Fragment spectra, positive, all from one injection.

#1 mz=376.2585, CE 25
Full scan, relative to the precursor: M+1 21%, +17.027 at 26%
209.1285 21 C11H17N2O2+
275.1754 8 C16H23N2O2+
292.2019 30 C16H26N3O2+ loss of C5H8O
293.1859 45 C16H25N2O3+ loss of C5H9N
302.1861 71 C17H24N3O2+ loss of C4H10O
303.1894 9
358.2488 12 C21H32N3O2+ loss of H2O
376.2585 999 C21H34N3O3+ (precursor)
Annotation: The ion is C21H34N3O3+. Estimated probability 0.93. It comes off at 1156 s.

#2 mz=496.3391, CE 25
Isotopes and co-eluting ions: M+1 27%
86.0965 23
184.0733 999 C5H15NO4P+
185.0769 38
202.0777 37
496.3392 29 C24H51NO7P+ (precursor)
Annotation: The ion is C24H51NO7P+. Estimated probability 0.99. It comes off at 1294 s.

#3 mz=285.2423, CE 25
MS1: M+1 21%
57.0700 86 C4H9+
66.0092 37 C4H2O+•
67.0543 45 C5H7+
69.0700 50 C5H9+
71.0855 109 C5H11+
81.0698 55 C6H9+
85.1013 89 C6H13+
95.0855 125 C7H11+
96.9868 39
97.1010 50 C7H13+
109.1013 90 C8H13+
200.8528 45
202.0777 111
211.2052 59 C14H27O+ loss of C3H6O2
229.2159 77 C14H29O2+ loss of C3H4O
230.8439 43
285.2426 999 C17H33O3+ (precursor)
Annotation: The ion is C17H33O3+. Estimated probability 0.99. It comes off at 1494 s.

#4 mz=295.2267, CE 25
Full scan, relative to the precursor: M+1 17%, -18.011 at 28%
67.0545 202 C5H7+
71.0855 195 C5H11+
71.9754 174
81.0700 265 C6H9+
93.0700 218 C7H9+
95.0857 261 C7H11+
101.0598 195 C5H9O2+
105.0698 180 C8H9+
109.1010 229 C8H13+
111.0805 647 C7H11O+
121.1015 255 C9H13+
125.0959 294 C8H13O+
133.1014 237 C10H13+
149.1321 239 C11H17+
151.1117 219 C10H15O+
165.1276 208 C11H17O+
178.0856 197
202.0777 612
258.8723 234
259.2065 180 C18H27O+ loss of 2 H2O
277.2164 999 C18H29O2+ loss of H2O
278.2187 319
295.2271 686 C18H31O3+ (precursor)
Annotation: Ion C18H31O3+, likely [M+H]+ of C18H30O3; structure open. Estimated probability 0.94. It comes off at 1200 s.

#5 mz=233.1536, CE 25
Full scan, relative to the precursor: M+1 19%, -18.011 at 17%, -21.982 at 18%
55.0542 208 C4H7+
69.0701 140 C5H9+
73.0287 130 C3H5O2+
73.0753 143
117.0695 261 C9H9+
131.0855 503 C10H11+
145.0650 348 C10H9O+ loss of C5H12O
145.1010 369 C11H13+ loss of C4H8O2
150.9697 146
155.0855 194 C12H11+ loss of C3H10O2
159.0803 415 C11H11O+ loss of C4H10O
187.1481 159 C14H19+ loss of CH2O2
197.1327 249 C15H17+ loss of 2 H2O
202.0777 412
215.1431 999 C15H19O+ loss of H2O
226.0504 141
233.1540 413 C15H21O2+ (precursor)
Annotation: The ion is C15H21O2+. Estimated probability 1.00. It comes off at 1327 s.

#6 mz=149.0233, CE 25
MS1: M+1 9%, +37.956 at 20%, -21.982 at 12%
65.0386 123 C5H5+ loss of C3O3
67.0292 125
108.0812 87
111.0441 70
114.1239 70
121.0283 392 C7H5O2+ loss of CO
136.0494 75
149.0232 999 C8H5O3+ (precursor)
Annotation: The ion is C8H5O3+. May be an in-source fragment. Estimated probability 1.00. It comes off at 1312 s.

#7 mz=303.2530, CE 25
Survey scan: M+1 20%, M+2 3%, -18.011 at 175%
71.0855 322 C5H11+
81.0700 126 C6H9+
85.1013 166 C6H13+
95.0857 248 C7H11+
109.1010 273 C8H13+
111.1167 122 C8H15+
123.1169 238 C9H15+
135.8391 105
150.9308 117
186.9561 90
202.0777 298
211.2056 522 C14H27O+ loss of C3H8O3
213.7489 100
229.2158 152 C14H29O2+ loss of C3H6O2
235.1215 93
256.2125 98
285.2425 999 C17H33O3+ loss of H2O
286.2452 208
298.2192 103
Annotation: Level 3: C17H34O4 | [M+H]+ | MG 14:0 or isomer. It comes off at 1492 s.

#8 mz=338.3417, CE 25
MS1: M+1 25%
67.0544 34 C5H7+
69.0700 115 C5H9+
71.0857 61 C5H11+
81.0700 86 C6H9+
83.0857 190 C6H11+
85.1013 46 C6H13+
93.0700 39 C7H9+
95.0856 119 C7H11+
97.0649 52 C6H9O+
97.1013 187 C7H13+
100.0758 69 C5H10NO+
107.0856 31 C8H11+
109.1012 81 C8H13+
111.0805 60 C7H11O+
111.1170 85 C8H15+
114.0914 66 C6H12NO+
121.1012 80 C9H13+
123.1167 58 C9H15+
125.0961 54 C8H13O+
125.1326 43 C9H17+
128.1071 60 C7H14NO+
135.1169 111 C10H15+
137.1323 26 C10H17+
139.1118 33 C9H15O+
142.1226 31 C8H16NO+
149.1324 66 C11H17+
153.1271 25 C10H17O+
163.1481 40 C12H19+
170.1541 23 C10H20NO+
184.1695 25 C11H22NO+
202.0777 23
212.2010 23 C13H26NO+
303.3046 131 C22H39+ loss of H2O + NH3
321.3151 251 C22H41O+ loss of NH3
322.3184 63
338.3416 999 C22H44NO+ (precursor)
Annotation: Ion C22H44NO+, likely [M+H]+ of C22H43NO; structure open. Likely class: Fatty Acyls. Estimated probability 0.98. It comes off at 1988 s.

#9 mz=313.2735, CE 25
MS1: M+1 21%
67.0544 21 C5H7+
69.0701 37 C5H9+
71.0857 140 C5H11+
81.0700 66 C6H9+
83.0857 67 C6H11+
85.1013 109 C6H13+
89.0597 16
91.0543 33 C7H7+
95.0856 119 C7H11+
97.1013 42 C7H13+
103.0754 20 C5H11O2+
109.1013 88 C8H13+
123.1169 42 C9H15+
137.1322 10 C10H17+
149.0235 14
168.1530 9
202.0777 29
239.2371 41 C16H31O+ loss of C3H6O2
257.2476 54 C16H33O2+ loss of C3H4O
258.2517 15
296.8855 10
298.2734 13
311.1721 10
313.2735 999 C19H37O3+ (precursor)
Annotation: The ion is C19H37O3+. Likely class: Glycerolipids. Estimated probability 1.00. It comes off at 1648 s.

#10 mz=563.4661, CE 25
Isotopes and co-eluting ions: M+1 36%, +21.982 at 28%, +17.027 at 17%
153.0545 24
181.0495 106 C9H9O4+
191.1068 31
202.0777 67
209.1172 758 C12H17O3+
210.1205 87
237.1121 999 C13H17O4+
238.1156 109
265.1798 29
293.1746 252 C17H25O4+
294.1782 36
454.8571 21
507.4043 142 C31H55O5+ loss of C4H8
508.4062 40
563.4674 192 C35H63O5+ (precursor)
Annotation: Ion C35H63O5+, likely [M+H]+ of C35H62O5; structure open. Estimated probability 0.94. It comes off at 1517 s.

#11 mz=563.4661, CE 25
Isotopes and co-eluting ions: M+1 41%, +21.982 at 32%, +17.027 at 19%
181.0495 76 C9H9O4+
202.0777 43
209.1172 569 C12H17O3+
210.1207 54
237.1122 999 C13H17O4+
238.1158 87
293.1749 259 C17H25O4+
294.1784 41
507.4046 147 C31H55O5+ loss of C4H8
508.4066 33
563.4671 213 C35H63O5+ (precursor)
Annotation: Ion C35H63O5+, likely [M+H]+ of C35H62O5; structure open. Estimated probability 0.94. It comes off at 1545 s.

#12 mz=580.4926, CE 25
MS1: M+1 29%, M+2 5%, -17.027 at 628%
150.9376 44
150.9450 30
181.0499 55 C9H9O4+
198.0927 26
202.0777 76
209.1172 467 C12H17O3+
219.1014 40 C13H15O3+
237.1122 999 C13H17O4+
238.1155 126
238.9875 25
293.1750 379 C17H25O4+
294.1787 88
298.2738 107 C18H36NO2+
299.2780 29
352.3211 45 C22H42NO2+
356.4186 26
412.4862 26
507.4051 155 C31H55O5+ loss of C4H11N
508.4079 54
563.4677 651 C35H63O5+ loss of NH3
564.4712 271
Annotation: Ion C35H66NO5+, likely [M+NH4]+ of C35H62O5; structure open. Estimated probability 0.81. It comes off at 1643 s.

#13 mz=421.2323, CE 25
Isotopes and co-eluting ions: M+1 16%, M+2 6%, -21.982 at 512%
71.0857 49 C5H11+
89.8874 28
102.8921 26
146.9818 112 C2H5NaO4P+
149.0234 65
150.9373 28
150.9482 45
202.0777 101
203.0441 43 C6H13NaO4P+
221.0547 69 C6H15NaO5P+
289.7441 32
293.8226 36
321.1438 212 C12H27NaO6P+
371.7527 36
421.2323 999 C18H39NaO7P+ (precursor)
Annotation: Tri(butoxyethyl)phosphate, CCCCOCCOP(=O)(OCCOCCCC)OCCOCCCC or a close isomer (C18H39O7P, [M+Na]+). Estimated probability 1.00. It comes off at 1411 s.
Candidates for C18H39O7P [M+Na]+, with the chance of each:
- Tri(butoxyethyl)phosphate, CCCCOCCOP(=O)(OCCOCCCC)OCCOCCCC 52%
- not listed 48%

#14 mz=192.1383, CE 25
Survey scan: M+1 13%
57.0698 63 C4H9+
59.0491 331 C3H7O+
72.0444 40
91.0543 21
100.0756 29
108.9041 113
109.0646 65 C7H9O+ loss of C5H9N
119.0489 999 C8H7O+ loss of C4H11N
127.9799 25
149.9306 46
152.0163 30
170.7985 21
192.1383 766 C12H18NO+ (precursor)
Annotation: The ion is C12H18NO+. Likely class: Benzene and substituted derivatives. Estimated probability 1.00. It comes off at 1036 s.

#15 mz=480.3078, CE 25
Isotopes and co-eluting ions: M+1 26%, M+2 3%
68.9827 22
70.9397 23
163.0180 23
184.0499 25
202.0777 76
212.8934 26
265.2531 30
339.2894 999 C21H39O3+
339.3130 46
340.2928 186
345.3339 24
355.0000 24
Annotation: [M+H]+ of LPE 18:1, C23H46NO7P (rule-based lipid annotation). Double-bond position and branching are not determined. It comes off at 1333 s.

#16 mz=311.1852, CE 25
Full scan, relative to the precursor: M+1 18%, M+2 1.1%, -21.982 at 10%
153.0546 92 C8H9O3+
181.0496 41 C9H9O4+
191.1073 21
202.0777 59
209.1172 999 C12H17O3+
210.1207 117
237.1121 837 C13H17O4+ loss of C4H10O
238.1154 90
242.9921 22
255.1227 266 C13H19O5+ loss of C4H8
256.1263 27
293.1746 108 C17H25O4+ loss of H2O
294.1775 26
299.6884 21
311.1853 189 C17H27O5+ (precursor)
Annotation: Tentative composition C17H27O5+. Estimated probability 0.83. It comes off at 1137 s.

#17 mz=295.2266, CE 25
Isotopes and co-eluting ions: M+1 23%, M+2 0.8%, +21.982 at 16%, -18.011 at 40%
67.0543 99 C5H7+
69.0700 35
71.0855 234 C5H11+
79.0542 50 C6H7+
81.0699 153 C6H9+
83.0493 48 C5H7O+
91.0544 56 C7H7+
93.0699 189 C7H9+
95.0856 158 C7H11+
99.0803 196 C6H11O+
105.0698 91 C8H9+
107.0854 169 C8H11+
109.1010 83 C8H13+
119.0853 61 C9H11+
121.1011 180 C9H13+
131.0859 36
133.1012 76 C10H13+
135.1168 303 C10H15+
147.1166 57 C11H15+
149.1322 92 C11H17+
151.1116 129 C10H15O+
159.1167 54 C12H15+
161.1323 107 C12H17+
163.1118 50 C11H15O+
171.9376 38
177.1272 47 C12H17O+
179.1430 999 C12H19O+
180.1462 95
181.1224 35
189.1282 37
202.0777 110
230.9329 36
259.2067 62 C18H27O+ loss of 2 H2O
277.2163 533 C18H29O2+ loss of H2O
278.2195 104
295.2270 71 C18H31O3+ (precursor)
Annotation: Ion C18H31O3+, likely [M+H]+ of C18H30O3; structure open. Estimated probability 0.91. It comes off at 1385 s.

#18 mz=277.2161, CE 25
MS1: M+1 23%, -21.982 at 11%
71.0856 215 C5H11+
81.0699 312 C6H9+
93.0698 544 C7H9+
95.0855 224 C7H11+
100.9020 200
107.0854 451 C8H11+
121.1011 464 C9H13+
135.1166 422 C10H15+
179.1430 489 C12H19O+ loss of C6H10O
202.0777 506
213.9229 191
235.1690 454 C15H23O2+ loss of C3H6
277.2168 999 C18H29O2+ (precursor)
Annotation: The ion is C18H29O2+. Estimated probability 0.95. It comes off at 1387 s.

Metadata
Sample origin: Homo sapiens
MS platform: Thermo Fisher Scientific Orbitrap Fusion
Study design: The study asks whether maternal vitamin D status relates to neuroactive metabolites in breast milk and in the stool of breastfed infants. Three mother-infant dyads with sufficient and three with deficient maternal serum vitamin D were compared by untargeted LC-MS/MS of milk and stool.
Material: breast milk
Clinical group: maternal vitamin D sufficient (25-D >45 ng/mL)
Extract: methanol
Sample metadata: vitamin d status: High; chromatography: Reversed phase; Phenomenex Luna C18 (100 mm x 1 mm, 3-micron, 100 angstrom Pore)
Project: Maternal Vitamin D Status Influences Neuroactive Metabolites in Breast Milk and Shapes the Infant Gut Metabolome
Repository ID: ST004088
